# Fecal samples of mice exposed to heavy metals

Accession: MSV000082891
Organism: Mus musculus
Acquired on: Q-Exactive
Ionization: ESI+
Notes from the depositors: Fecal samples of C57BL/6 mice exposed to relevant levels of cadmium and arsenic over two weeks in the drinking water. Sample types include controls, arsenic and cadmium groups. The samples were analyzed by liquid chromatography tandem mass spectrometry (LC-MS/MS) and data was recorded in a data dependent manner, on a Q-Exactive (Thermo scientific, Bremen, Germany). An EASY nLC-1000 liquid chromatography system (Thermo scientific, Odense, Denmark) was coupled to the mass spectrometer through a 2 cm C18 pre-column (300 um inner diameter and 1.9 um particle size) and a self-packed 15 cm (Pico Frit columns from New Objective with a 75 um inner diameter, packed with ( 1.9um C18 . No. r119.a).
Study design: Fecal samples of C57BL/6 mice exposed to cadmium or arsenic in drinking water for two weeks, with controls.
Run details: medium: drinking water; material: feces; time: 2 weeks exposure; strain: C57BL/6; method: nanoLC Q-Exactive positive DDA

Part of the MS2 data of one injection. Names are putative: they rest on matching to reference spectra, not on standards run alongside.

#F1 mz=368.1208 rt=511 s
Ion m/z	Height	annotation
70.066	15	C4H8N+
72.082	10	C4H10N+
84.082	16	C5H10N+
86.097	18	C5H12N+
116.071	8	C5H10NO2+
120.081	9	C8H10N+
129.103	13	C6H13N2O+
136.076	5	C8H10NO+
234.063	6
252.073	100	C9H10N5O4+ loss of C5H8O3
Interpretation: Likely formula C14H17N5O7 ([M+H]+, ion C14H18N5O7+). Class: Purine nucleosides.
Chance of each structure for C14H17N5O7 [M+H]+: O=C(O)CC(Nc1ncnc2c1ncn2C1CC(O)C(CO)O1)C(=O)O (in silico), p=22%; other, p=78%

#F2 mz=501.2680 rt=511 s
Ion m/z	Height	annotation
70.066	46	C4H8N+
86.097	71	C5H12N+
110.072	29	C5H8N3+
116.071	43	C5H10NO2+
143.118	21	C7H15N2O+
156.077	57	C6H10N3O2+
255.109	100
273.120	35	C10H17N4O5+
340.199	61
358.209	23	C15H28N5O5+ loss of C6H9NO3
Interpretation: Likely formula C21H36N6O8 ([M+H]+, ion C21H37N6O8+). Class: Polypeptides.

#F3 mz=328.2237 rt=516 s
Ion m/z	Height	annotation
70.066	69	C4H8N+
72.082	27	C4H10N+
84.082	23	C5H10N+
86.097	68	C5H12N+
116.071	54	C5H10NO2+
129.103	14	C6H13N2O+ loss of C10H17NO3
185.166	29	C10H21N2O+ loss of C6H9NO3
201.124	50	C9H17N2O3+ loss of C7H13NO
215.140	100	C10H19N2O3+ loss of C6H11NO
229.155	39	C11H21N2O3+ loss of C5H9NO
Interpretation: Likely formula C16H29N3O4 ([M+H]+, ion C16H30N3O4+).

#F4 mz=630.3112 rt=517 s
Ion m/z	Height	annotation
70.066	62	C4H8N+
84.045	17	C4H6NO+
86.097	15	C5H12N+
101.072	100	C4H9N2O+
172.072	13	C6H10N3O3+
173.056	38	C6H9N2O4+
190.083	40	C6H12N3O4+
217.119	79	C9H17N2O4+
283.105	23
301.115	62
Interpretation: The ion is C26H44N7O11+.

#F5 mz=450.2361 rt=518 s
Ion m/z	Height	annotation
70.066	31	C4H8N+
72.082	71	C4H10N+
84.045	34	C4H6NO+
86.097	30	C5H12N+
101.072	100	C4H9N2O+
116.071	21	C5H10NO2+
157.098	22	C7H13N2O2+
186.088	40	C7H12N3O3+
276.135	33	C14H18N3O3+ loss of C7H14N2O3
277.119	35	C14H17N2O4+ loss of C7H15N3O2
Interpretation: Likely formula C21H31N5O6 ([M+H]+, ion C21H32N5O6+). Class: Polypeptides.
Chance of each structure for C21H31N5O6 [M+H]+: CC(C)C(N)C(=O)NCC(=O)NC(CCC(N)=O)C(=O)NC(Cc1ccccc1)C(=O)O (in silico), p=22%; other, p=78%

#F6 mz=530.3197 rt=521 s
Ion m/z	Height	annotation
70.066	52	C4H8N+
72.082	14	C4H10N+
86.097	23	C5H12N+
101.072	10	C4H9N2O+
173.129	8	C8H17N2O2+
183.150	70	C10H19N2O+
201.124	16	C9H17N2O3+
211.145	100	C11H19N2O2+
221.114	8	C8H17N2O5+
310.213	10	C16H28N3O3+
Interpretation: Likely formula C24H43N5O8 ([M+H]+, ion C24H44N5O8+). Class: Polypeptides.

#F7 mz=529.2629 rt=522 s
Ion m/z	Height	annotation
84.045	17	C4H6NO+
86.097	39	C5H12N+
101.072	98	C4H9N2O+
116.071	27	C5H10NO2+
129.103	27	C6H13N2O+
173.056	36	C6H9N2O4+
190.083	37	C6H12N3O4+
211.145	31	C11H19N2O2+
283.105	30
301.115	100	C11H17N4O6+
Interpretation: The ion is C22H37N6O9+. This ion alone may not settle the call.

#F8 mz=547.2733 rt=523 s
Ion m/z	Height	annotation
70.066	18	C4H8N+
72.082	42	C4H10N+
84.082	12	C5H10N+
86.097	24	C5H12N+
141.103	12	C7H13N2O+
169.098	18	C8H13N2O2+
186.124	100	C8H16N3O2+
203.067	14	C7H11N2O5+
214.119	25	C9H16N3O3+
299.136	15
Interpretation: Likely formula C22H38N6O10 ([M+H]+, ion C22H39N6O10+). Class: Carboxylic acids and derivatives.

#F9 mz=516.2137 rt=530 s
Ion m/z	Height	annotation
70.066	100	C4H8N+
72.082	6	C4H10N+
84.082	6	C5H10N+
86.097	11	C5H12N+
110.072	7	C5H8N3+
116.071	14	C5H10NO2+
156.077	7	C6H10N3O2+
201.106	8	C9H17N2OS+
229.155	7	C11H21N2O3+
270.109	58	C11H16N3O5+
Interpretation: Likely formula C21H33N5O8S ([M+H]+, ion C21H34N5O8S+). Class: Polypeptides.

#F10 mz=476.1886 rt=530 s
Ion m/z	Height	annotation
70.066	17
86.097	28
116.071	19	C5H10NO2+
126.055	16	C6H8NO2+
138.055	100	C7H8NO2+
144.066	26	C6H10NO3+
148.061	66	C5H10NO4+
168.066	44	C8H10NO3+
186.077	34	C8H12NO4+
301.140	53	C13H21N2O6+ loss of C6H9NO5
Interpretation: Tentative: (anNAM)-Ae (C19H29N3O11, [M+H]+), C(=O)(O)C(CCC(=O)O)NC(=O)C(C)NC(=O)C(C)OC1C(O)C2COC(O2)C1NC(C)=O, or a close isomer.

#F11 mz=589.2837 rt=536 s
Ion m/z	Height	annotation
70.066	52	C4H8N+
84.082	28	C5H10N+
86.097	100	C5H12N+
116.071	28	C5H10NO2+
173.056	30	C6H9N2O4+
200.140	28	C9H18N3O2+
201.124	33	C9H17N2O3+
213.124	50	C10H17N2O3+
244.093	35	C9H14N3O5+
310.177	27	C15H24N3O4+
Interpretation: Likely formula C24H40N6O11 ([M+H]+, ion C24H41N6O11+).

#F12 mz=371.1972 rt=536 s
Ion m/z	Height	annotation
60.082	11	C3H10N+
105.070	7	C8H9+
136.076	10	C8H10NO+
162.055	18	C9H8NO2+
182.082	5	C9H12NO3+ loss of C12H15NO
208.061	11	C10H10NO4+ loss of C11H17N
266.118	7	C17H16NO2+ loss of C4H11NO2
284.129	6	C17H18NO3+ loss of C4H9NO
312.124	5	C18H18NO4+ loss of C3H9N
371.197	100	precursor
Interpretation: Likely formula C21H27N2O4 ([M]+, ion C21H27N2O4+).
Chance of each structure for C21H27N2O4 [M]+: C[N+](C)(C)C(Cc1ccccc1)C(=O)NC(Cc1ccc(O)cc1)C(=O)O (in silico), p=21%; other, p=79%
